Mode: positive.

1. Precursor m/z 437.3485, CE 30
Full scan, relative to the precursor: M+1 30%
70.0651 / 56 C4H8N+; 112.0869 / 47 C5H10N3+; 115.0865 / 55 C5H11N2O+; 116.0702 / 68 C5H10NO2+; 158.0927 / 168 C6H12N3O2+; 175.1194 / 144 C6H15N4O2+; 306.1605 / 22; 378.2988 / 57 C21H38N4O2+•; 420.3235 / 161; 437.3483 / 999 C24H45N4O3+ precursor
Assignment: Likely formula C24H44N4O3 ([M+H]+, ion C24H45N4O3+). Likely class: Carboxylic acids and derivatives. It comes off at 5.0 min.

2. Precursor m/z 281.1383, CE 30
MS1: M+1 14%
57.0335 / 145 C3H5O+; 69.0335 / 332 C4H5O+; 81.0700 / 99 C6H9+; 83.0492 / 119 C5H7O+ loss of C10H14O4; 85.0286 / 124 C4H5O2+ loss of C11H16O3; 91.0390 / 122 C3H7O3+ loss of C12H14O2; 95.0857 / 113 C7H11+ loss of C8H10O5; 107.0855 / 288 C8H11+ loss of C7H10O5; 111.0438 / 137 C6H7O2+ loss of C9H14O3; 135.0804 / 999 C9H11O+ loss of C6H10O4
Assignment: Composition C15H21O5+; not identified further. It comes off at 5.2 min.
Candidates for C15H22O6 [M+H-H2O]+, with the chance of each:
  Cc1ccc(C2OC(CO)C(O)C(C(O)CO)O2)cc1C, p=27%
  Cc1ccc(C2OCC(O)C(C(O)C(O)CO)O2)cc1C, p=9%
  Cc1ccc(C2OCC(O)C(C(O)C(O)CO)O2)c(C)c1, p=7%
  not listed, p=57%

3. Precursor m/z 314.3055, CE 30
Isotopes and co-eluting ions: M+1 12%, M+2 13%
57.0699 / 25; 71.0854 / 35; 85.1014 / 20; 86.0601 / 46 C4H8NO+; 88.0757 / 17; 100.0758 / 40 C5H10NO+; 104.0702 / 18; 296.2946 / 999 C19H38NO+ loss of H2O; 297.2981 / 20; 314.3066 / 422 C19H40NO2+ precursor
Assignment: Composition C19H40NO2+; not identified further. It comes off at 5.2 min.

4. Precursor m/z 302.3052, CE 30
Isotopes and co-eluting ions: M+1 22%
57.0699 / 7 C4H9+; 71.0855 / 6 C5H11+; 73.0283 / 7 C3H5O2+; 74.0601 / 10; 88.0757 / 12; 106.0862 / 16; 116.0704 / 13; 120.0655 / 21; 284.2946 / 25 C18H38NO+ loss of H2O; 302.3053 / 999 C18H40NO2+ precursor
Assignment: Composition C18H40NO2+; not identified further. Likely class: Fatty Acyls. It comes off at 4.9 min.

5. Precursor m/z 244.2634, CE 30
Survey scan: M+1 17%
57.0699 / 67 C4H9+ loss of C11H25NO; 62.0601 / 184 C2H8NO+ loss of C13H26; 71.0856 / 63 C5H11+ loss of C10H23NO; 85.1012 / 41 C6H13+ loss of C9H21NO; 226.2532 / 7 C15H32N+ loss of H2O; 244.2633 / 999 C15H34NO+ precursor
Assignment: Likely formula C15H33NO ([M+H]+, ion C15H34NO+). It comes off at 4.8 min.
Candidates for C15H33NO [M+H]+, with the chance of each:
  2-(tridecan-2-ylamino)ethanol, CCCCCCCCCCCC(C)NCCO, p=16%
  not listed, p=84%

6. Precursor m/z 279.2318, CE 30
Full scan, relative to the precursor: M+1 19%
67.0542 / 373 C5H7+; 71.0855 / 636 C5H11+; 81.0699 / 857 C6H9+ loss of C12H22O2; 95.0855 / 881 C7H11+ loss of C11H20O2; 99.0804 / 765 C6H11O+ loss of C12H20O; 109.1011 / 453 C8H13+ loss of C10H18O2; 121.1012 / 304 C9H13+ loss of C9H18O2; 123.1168 / 297 C9H15+ loss of C9H16O2; 147.1167 / 405 C11H15+ loss of C7H16O2; 279.2317 / 999 C18H31O2+ precursor
Assignment: Composition C18H31O2+; not identified further. Likely class: Fatty Acyls. It comes off at 4.9 min.

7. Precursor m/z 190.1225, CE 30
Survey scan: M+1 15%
70.0651 / 79 C4H8N+ loss of C8H8O; 91.0542 / 19; 119.0729 / 554 C8H9N+•; 120.0808 / 65 C8H10N+ loss of C4H6O; 131.0857 / 40 C10H11+ loss of C2H5NO; 157.0887 / 23; 162.1277 / 25 C11H16N+ loss of CO; 172.1121 / 213 C12H14N+ loss of H2O; 173.0965 / 20; 190.1225 / 999 C12H16NO+ precursor
Assignment: Composition C12H16NO+; not identified further. It comes off at 4.7 min.
Candidates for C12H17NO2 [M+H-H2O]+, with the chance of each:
  CC(=O)C(C)NCC(O)c1ccccc1 (in silico), p=16%
  not listed, p=84%

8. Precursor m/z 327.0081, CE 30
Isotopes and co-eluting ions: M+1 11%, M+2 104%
57.0699 / 46 C4H9+; 71.0855 / 41 C5H11+; 81.0699 / 22; 89.0598 / 77; 95.0856 / 42 C7H11+; 97.1008 / 20; 98.9841 / 999; 133.0862 / 38; 140.0117 / 30; 174.9920 / 139
Assignment: Composition C9H19Cl3O4P+; not identified further. Likely class: Organic phosphoric acids and derivatives. It comes off at 5.1 min.
Candidates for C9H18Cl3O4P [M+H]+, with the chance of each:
  Tris(1-chloro-2-propyl)phosphate, CC(CCl)OP(=O)(OC(C)CCl)OC(C)CCl, p=28%
  bis(1-chloropropan-2-yl) 2-chloropropyl phosphate, CC(Cl)COP(=O)(OC(C)CCl)OC(C)CCl, p=5%
  Tris(2-chloropropyl) phosphate, CC(Cl)COP(=O)(OCC(C)Cl)OCC(C)Cl, p=4%
  not listed, p=63%

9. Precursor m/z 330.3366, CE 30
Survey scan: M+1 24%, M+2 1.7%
57.0700 / 6 C4H9+; 71.0853 / 6 C5H11+; 88.0757 / 9; 106.0862 / 12; 120.0656 / 12; 312.3258 / 20 C20H42NO+ loss of H2O; 330.3368 / 999 C20H44NO2+ precursor
Assignment: Composition C20H44NO2+; not identified further. It comes off at 5.2 min.

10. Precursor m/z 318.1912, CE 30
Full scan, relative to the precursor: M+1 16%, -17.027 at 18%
55.0179 / 87 C3H3O+; 60.0445 / 15; 88.0758 / 27; 98.9837 / 16; 106.0861 / 69; 113.0597 / 999 C6H9O2+; 226.9374 / 15; 270.2780 / 16; 295.0902 / 39; 299.3113 / 19
Assignment: Likely formula C15H24O6 ([M+NH4]+, ion C15H28NO6+). It comes off at 5.2 min.
Candidates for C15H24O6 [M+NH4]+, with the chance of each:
  2-[2-(2-prop-2-enoyloxypropoxy)propoxy]propyl prop-2-enoate, C=CC(=O)OCC(C)OCC(C)OCC(C)OC(=O)C=C, p=23%
  C=CC(=O)OCC(C)OCC(C)OC(C)COC(=O)C=C, p=17%
  C=CC(=O)OC(C)COCC(C)OCC(C)OC(=O)C=C, p=10%
  3-[3-(3-prop-2-enoyloxypropoxy)propoxy]propyl prop-2-enoate, C=CC(=O)OCCCOCCCOCCCOC(=O)C=C, p=4%
  not listed, p=46%

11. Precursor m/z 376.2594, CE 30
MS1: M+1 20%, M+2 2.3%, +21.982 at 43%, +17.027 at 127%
57.0698 / 10 C4H9+; 209.1281 / 11 C11H17N2O2+ loss of C10H17NO; 292.2015 / 17 C16H26N3O2+ loss of C5H8O; 293.1855 / 40 C16H25N2O3+ loss of C5H9N; 302.1860 / 47 C17H24N3O2+ loss of C4H10O; 358.2490 / 16 C21H32N3O2+ loss of H2O; 376.2589 / 999 C21H34N3O3+ precursor
Assignment: Composition C21H34N3O3+; not identified further. Likely class: Benzene and substituted derivatives. It comes off at 5.2 min.

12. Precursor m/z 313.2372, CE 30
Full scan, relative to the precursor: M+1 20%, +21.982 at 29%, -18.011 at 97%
57.0334 / 350 C3H5O+; 57.0699 / 999 C4H9+; 67.0543 / 238 C5H7+; 69.0699 / 237 C5H9+; 71.0855 / 858 C5H11+; 81.0700 / 599 C6H9+; 83.0856 / 498 C6H11+; 85.1012 / 634 C6H13+; 95.0856 / 764 C7H11+; 109.1009 / 370 C8H13+
Assignment: Composition C18H33O4+; not identified further. It comes off at 5.1 min.

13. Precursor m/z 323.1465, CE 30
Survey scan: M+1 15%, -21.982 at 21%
81.0698 / 10 C6H9+; 251.1255 / 105 C12H20NaO4+ loss of C3H4O2; 323.1466 / 999 C15H24NaO6+ precursor
Assignment: Composition C15H24NaO6+; not identified further. It comes off at 5.2 min.

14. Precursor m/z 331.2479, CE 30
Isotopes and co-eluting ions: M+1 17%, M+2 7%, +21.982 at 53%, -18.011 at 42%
57.0701 / 409 C4H9+; 71.0855 / 649 C5H11+; 85.1012 / 606 C6H13+; 113.0959 / 688 C7H13O+; 121.1008 / 462 C9H13+; 122.0810 / 989; 139.1120 / 514 C9H15O+ loss of C9H20O4; 185.1168 / 364 C10H17O3+ loss of C8H18O2; 277.2160 / 579 C18H29O2+ loss of 3 H2O; 295.2275 / 999 C18H31O3+ loss of 2 H2O
Assignment: Likely formula C18H34O5 ([M+H]+, ion C18H35O5+). Likely class: Fatty Acyls. It comes off at 5.0 min.

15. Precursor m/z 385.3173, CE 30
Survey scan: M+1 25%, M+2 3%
70.0651 / 40 C4H8N+; 112.0868 / 36 C5H10N3+; 115.0865 / 47 C5H11N2O+; 116.0705 / 52 C5H10NO2+; 158.0923 / 166 C6H12N3O2+; 175.1189 / 124 C6H15N4O2+; 325.2847 / 23 C19H37N2O2+ loss of CH4N2O; 326.2686 / 94 C19H36NO3+ loss of CH5N3; 368.2906 / 157 C20H38N3O3+ loss of NH3; 385.3170 / 999 C20H41N4O3+ precursor
Assignment: Likely formula C20H40N4O3 ([M+H]+, ion C20H41N4O3+). Likely class: Carboxylic acids and derivatives. It comes off at 4.8 min.
Candidates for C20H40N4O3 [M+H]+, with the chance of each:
  C14:0 N-Acyl Arginine, CCCCCCCCCCCCCC(=O)NC(CCCN=C(N)N)C(=O)O, p=21%
  not listed, p=79%

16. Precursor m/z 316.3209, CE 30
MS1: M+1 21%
57.0699 / 16 C4H9+; 70.0651 / 6; 71.0856 / 15 C5H11+; 85.1012 / 9 C6H13+; 88.0757 / 30; 106.0862 / 125; 298.3101 / 8 C19H40NO+ loss of H2O; 316.3207 / 999 C19H42NO2+ precursor
Assignment: Composition C19H42NO2+; not identified further. It comes off at 5.0 min.

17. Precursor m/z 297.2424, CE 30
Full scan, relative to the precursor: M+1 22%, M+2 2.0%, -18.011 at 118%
71.0855 / 428 C5H11+; 81.0699 / 740 C6H9+; 95.0855 / 730 C7H11+; 99.0804 / 539 C6H11O+ loss of C12H22O2; 109.1011 / 370 C8H13+ loss of C10H20O3; 121.1012 / 495 C9H13+ loss of C9H20O3; 123.1167 / 309 C9H15+ loss of C9H18O3; 139.1118 / 403 C9H15O+ loss of C9H18O2; 261.2213 / 521 C18H29O+ loss of 2 H2O; 279.2317 / 999 C18H31O2+ loss of H2O
Assignment: Composition C18H33O3+; not identified further. It comes off at 4.9 min.

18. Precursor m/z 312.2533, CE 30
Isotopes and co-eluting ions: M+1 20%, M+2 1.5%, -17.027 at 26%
55.0543 / 441 C4H7+; 69.0699 / 794 C5H9+; 81.0698 / 510 C6H9+; 83.0855 / 823 C6H11+; 95.0855 / 404 C7H11+; 97.1011 / 999 C7H13+; 125.0961 / 636 C8H13O+ loss of C10H21NO2; 276.2318 / 471 C18H30NO+ loss of 2 H2O; 294.2432 / 789 C18H32NO2+ loss of H2O; 312.2533 / 779 C18H34NO3+ precursor
Assignment: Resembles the [M+H-H2O]+ spectrum of 12-Hydroxy lauric acid (O=C(O)CCCCCCCCCCCO, m/z 199.1693); the precursor differs by +C6H11NO. (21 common, 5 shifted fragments) Ion formula C18H34NO3+. The formula is firmer than the structure. It comes off at 5.2 min.

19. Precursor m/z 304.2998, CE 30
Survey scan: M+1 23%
58.0651 / 46 C3H8N+; 91.0542 / 186 C7H7+; 212.2371 / 195 C14H30N+ loss of C7H8; 304.2996 / 999 C21H38N+ precursor
Assignment: Benzododecinium, CCCCCCCCCCCC[N+](C)(C)Cc1ccccc1 or a close isomer (C21H38N, [M]+). Likely class: Benzene and substituted derivatives. It comes off at 5.1 min.
Candidates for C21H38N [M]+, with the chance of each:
  Benzododecinium, CCCCCCCCCCCC[N+](C)(C)Cc1ccccc1, p=96%
  not listed, p=4%

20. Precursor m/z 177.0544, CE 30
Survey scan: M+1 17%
94.8996 / 16; 116.9715 / 10; 135.9263 / 272; 145.0283 / 20; 149.0233 / 999 C8H5O3+ loss of C2H4; 150.0266 / 13; 153.9378 / 48; 177.0550 / 37 C10H9O3+ precursor
Assignment: Composition C10H9O3+; not identified further. It comes off at 5.1 min.
Candidates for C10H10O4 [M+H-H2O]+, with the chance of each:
  Monoethyl phthalate, CCOC(=O)c1ccccc1C(=O)O, p=26%
  not listed, p=74%

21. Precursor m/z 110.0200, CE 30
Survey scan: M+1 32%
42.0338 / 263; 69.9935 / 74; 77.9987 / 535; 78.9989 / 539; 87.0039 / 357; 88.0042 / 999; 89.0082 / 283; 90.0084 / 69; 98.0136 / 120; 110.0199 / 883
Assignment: Unknown. It comes off at 5.0 min.

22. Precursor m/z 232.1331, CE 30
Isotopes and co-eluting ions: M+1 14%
203.0944 / 12; 204.1018 / 519 C12H14NO2+ loss of C2H4; 217.1093 / 22; 232.1331 / 999 C14H18NO2+ precursor
Assignment: Composition C14H18NO2+; not identified further. It comes off at 4.7 min.

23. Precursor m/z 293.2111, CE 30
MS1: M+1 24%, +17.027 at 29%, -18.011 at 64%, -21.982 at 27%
57.0700 / 364 C4H9+; 59.0492 / 724 C3H7O+; 81.0698 / 364 C6H9+; 95.0491 / 310 C6H7O+ loss of C12H22O2; 95.0857 / 278 C7H11+ loss of C11H18O3; 133.1003 / 313 C10H13+ loss of C8H16O3; 151.1126 / 307 C10H15O+ loss of C8H14O2; 219.1743 / 435 C15H23O+ loss of C3H6O2; 275.2011 / 999 C18H27O2+ loss of H2O; 293.2115 / 805 C18H29O3+ precursor
Assignment: Composition C18H29O3+; not identified further. It comes off at 5.0 min.

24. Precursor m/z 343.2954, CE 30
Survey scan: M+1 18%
240.2321 / 999 C15H30NO+ loss of C4H9NO2; 241.2355 / 13
Assignment: Composition C19H39N2O3+; not identified further. It comes off at 4.7 min.

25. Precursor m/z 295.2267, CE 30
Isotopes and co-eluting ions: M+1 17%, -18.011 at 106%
71.0492 / 312 C4H7O+; 81.0699 / 679 C6H9+; 93.0699 / 398 C7H9+; 95.0855 / 555 C7H11+; 107.0856 / 462 C8H11+ loss of C10H20O3; 109.1011 / 373 C8H13+ loss of C10H18O3; 121.1011 / 566 C9H13+ loss of C9H18O3; 135.1168 / 449 C10H15+ loss of C8H16O3; 277.2157 / 999 C18H29O2+ loss of H2O; 295.2271 / 310 C18H31O3+ precursor
Assignment: Composition C18H31O3+; not identified further. It comes off at 5.1 min.

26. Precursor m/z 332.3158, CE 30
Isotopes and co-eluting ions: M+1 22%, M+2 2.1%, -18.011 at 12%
56.0495 / 17 C3H6N+; 57.0698 / 12 C4H9+; 58.0652 / 24 C3H8N+; 71.0856 / 11 C5H11+; 74.0600 / 42 C3H8NO+; 118.0860 / 15 C5H12NO2+; 122.0811 / 82 C4H12NO3+; 284.2947 / 185 C18H38NO+ loss of CH4O2; 314.3047 / 19 C19H40NO2+ loss of H2O; 332.3156 / 999 C19H42NO3+ precursor
Assignment: Composition C19H42NO3+; not identified further. Likely class: Organonitrogen compounds. It comes off at 5.1 min.

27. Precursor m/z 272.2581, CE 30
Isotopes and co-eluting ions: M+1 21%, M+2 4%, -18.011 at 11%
86.0598 / 31; 100.0756 / 46 C5H10NO+ loss of C11H24O; 118.0862 / 12; 212.2366 / 13; 226.9377 / 19; 230.1402 / 24; 231.1237 / 15; 254.2478 / 999 C16H32NO+ loss of H2O; 255.2505 / 23; 272.2584 / 445 C16H34NO2+ precursor
Assignment: Likely formula C16H33NO2 ([M+H]+, ion C16H34NO2+). It comes off at 4.7 min.
Candidates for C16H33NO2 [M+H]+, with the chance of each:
  CCCCCCCCCCCCN1CCOC(O)C1 (in silico), p=11%
  not listed, p=89%

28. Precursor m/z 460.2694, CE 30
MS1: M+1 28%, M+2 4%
69.0335 / 38; 107.0855 / 17; 111.0440 / 21; 119.0855 / 999 C9H11+; 120.0891 / 15; 129.0546 / 49 C6H9O3+; 133.0648 / 16; 135.0804 / 310 C9H11O+; 147.0651 / 31; 281.1379 / 22
Assignment: Formula only (level 4): ion C26H38NO6+; adduct uncertain. It comes off at 5.2 min.

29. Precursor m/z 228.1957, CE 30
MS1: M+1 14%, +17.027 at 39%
67.0543 / 208 C5H7+ loss of C8H19NO2; 69.0699 / 224 C5H9+ loss of C8H17NO2; 81.0699 / 376 C6H9+ loss of C7H17NO2; 83.0855 / 503 C6H11+ loss of C7H15NO2; 95.0855 / 999 C7H11+ loss of C6H15NO2; 97.1012 / 305 C7H13+ loss of C6H13NO2; 109.1012 / 627 C8H13+ loss of C5H13NO2; 133.1015 / 156 C10H13+ loss of C3H13NO2; 175.1481 / 553 C13H19+ loss of 2 H2O + NH3; 193.1586 / 199 C13H21O+ loss of H2O + NH3
Assignment: Composition C13H26NO2+; not identified further. Likely class: Fatty Acyls. It comes off at 4.8 min.

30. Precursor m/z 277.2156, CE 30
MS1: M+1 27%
79.0544 / 214 C6H7+ loss of C12H22O2; 81.0698 / 293 C6H9+ loss of C12H20O2; 93.0698 / 408 C7H9+ loss of C11H20O2; 95.0855 / 344 C7H11+ loss of C11H18O2; 107.0854 / 416 C8H11+ loss of C10H18O2; 109.1010 / 192 C8H13+ loss of C10H16O2; 121.1011 / 550 C9H13+ loss of C9H16O2; 135.1168 / 559 C10H15+ loss of C8H14O2; 149.1321 / 335 C11H17+ loss of C7H12O2; 277.2161 / 999 C18H29O2+ precursor
Assignment: Composition C18H29O2+; not identified further. It comes off at 5.1 min.

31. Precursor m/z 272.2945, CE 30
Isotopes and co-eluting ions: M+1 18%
57.0699 / 55 C4H9+; 62.0600 / 165 C2H8NO+; 71.0855 / 51 C5H11+; 85.1011 / 39 C6H13+ loss of C11H25NO; 254.2849 / 6; 272.2945 / 999 C17H38NO+ precursor
Assignment: Likely formula C17H37NO ([M+H]+, ion C17H38NO+). It comes off at 5.1 min.
Candidates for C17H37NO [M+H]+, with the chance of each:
  CCCCCCCCCCCCCC(C)NCCO (in silico), p=12%
  2-pentadecoxyethanamine, CCCCCCCCCCCCCCCOCCN, p=10%
  not listed, p=78%

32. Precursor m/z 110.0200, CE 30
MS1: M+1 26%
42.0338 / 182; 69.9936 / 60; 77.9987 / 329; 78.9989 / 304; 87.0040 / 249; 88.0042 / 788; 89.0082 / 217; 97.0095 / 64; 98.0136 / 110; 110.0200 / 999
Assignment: Unassigned. It comes off at 4.8 min.

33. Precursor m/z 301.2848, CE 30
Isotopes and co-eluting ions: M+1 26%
57.0700 / 14; 72.0808 / 24; 86.0964 / 184 C5H12N+; 128.1434 / 999 C8H18N+ loss of C9H19NO2; 129.1467 / 15; 130.1592 / 15; 156.1391 / 11; 174.1477 / 11; 228.1958 / 99 C13H26NO2+ loss of C4H11N; 301.2860 / 44 C17H37N2O2+ precursor
Assignment: Likely formula C17H36N2O2 ([M+H]+, ion C17H37N2O2+). Likely class: Carboxylic acids and derivatives. It comes off at 4.7 min.

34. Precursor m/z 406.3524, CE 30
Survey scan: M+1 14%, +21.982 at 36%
70.0653 / 6; 89.0595 / 12; 118.0858 / 8; 132.1019 / 9; 133.0859 / 6; 143.1062 / 7; 300.2898 / 412 C18H38NO2+ loss of C4H10O3; 301.2932 / 6; 344.3159 / 200 C20H42NO3+ loss of C2H6O2; 406.3527 / 999 C22H48NO5+ precursor
Assignment: Composition C22H48NO5+; not identified further. Likely class: Organonitrogen compounds. It comes off at 4.7 min.

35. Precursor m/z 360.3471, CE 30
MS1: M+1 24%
88.0754 / 11 C4H10NO+; 102.0911 / 5; 117.9594 / 11; 298.3102 / 217 C19H40NO+ loss of C2H6O2; 299.3121 / 7; 342.3380 / 17; 360.3470 / 999 C21H46NO3+ precursor
Assignment: Likely formula C21H45NO3 ([M+H]+, ion C21H46NO3+). It comes off at 5.1 min.
Candidates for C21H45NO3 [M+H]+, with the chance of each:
  CCCCCCCCCCCCCCCN(CCO)CCOCCO (in silico), p=21%
  not listed, p=79%

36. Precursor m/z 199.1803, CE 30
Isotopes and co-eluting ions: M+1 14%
72.0444 / 19; 74.0964 / 999 C4H12N+ loss of C7H11NO; 83.0855 / 39; 100.0756 / 374 C5H10NO+ loss of C6H13N; 114.9715 / 23; 117.1026 / 23; 153.1024 / 21; 154.0418 / 39; 181.0970 / 22; 199.1803 / 519 C11H23N2O+ precursor
Assignment: Likely formula C11H22N2O ([M+H]+, ion C11H23N2O+). Likely class: Organic carbonic acids and derivatives. It comes off at 4.7 min.
Candidates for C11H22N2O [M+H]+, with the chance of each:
  3-cyclohexyl-1,1-diethylurea, CCN(CC)C(=O)NC1CCCCC1, p=20%
  not listed, p=80%

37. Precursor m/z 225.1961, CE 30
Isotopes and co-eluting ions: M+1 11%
61.0396 / 16; 83.0856 / 34 C6H11+ from *C1CCCCC1; 93.0697 / 13 C7H9+ loss of C6H16N2O; 94.0731 / 13; 100.1120 / 321 C6H14N+ from *NC1CCCCC1; 143.1179 / 60 C7H15N2O+ from *NC(=O)NC1CCCCC1; 166.0576 / 32; 201.9735 / 19; 210.0913 / 20; 225.1960 / 999 C13H25N2O+ precursor
Assignment: Dicyclohexylurea, O=C(NC1CCCCC1)NC1CCCCC1; C13H24N2O, [M+H]+. No standard was run. Likely class: Organic carbonic acids and derivatives. It comes off at 4.9 min.
Candidates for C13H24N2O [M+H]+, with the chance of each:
  Dicyclohexylurea, O=C(NC1CCCCC1)NC1CCCCC1, p=94%
  not listed, p=6%

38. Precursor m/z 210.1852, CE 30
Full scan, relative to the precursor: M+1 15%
70.0652 / 16 C4H8N+ loss of C9H16O; 84.0803 / 10 C5H10N+ loss of C8H14O; 86.0962 / 26 C5H12N+ loss of C8H12O; 98.0600 / 11 C5H8NO+ loss of C8H16; 106.0865 / 25; 126.0914 / 44 C7H12NO+ loss of C6H12; 154.1215 / 10; 176.0176 / 9; 182.1693 / 10; 210.1852 / 999 C13H24NO+ precursor
Assignment: Composition C13H24NO+; not identified further. It comes off at 4.7 min.

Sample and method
Species: Lacticaseibacillus casei
Acquired on: Thermo Orbitrap Exploris 120
Treatment: hydrogen peroxide oxidative stress
Time: 2 hours
Medium: MRS
Genotype: evolved strain
Dose: 1.5 mM
Method: positive ion mode, reversed phase
Material: bacterial cells
Dataset: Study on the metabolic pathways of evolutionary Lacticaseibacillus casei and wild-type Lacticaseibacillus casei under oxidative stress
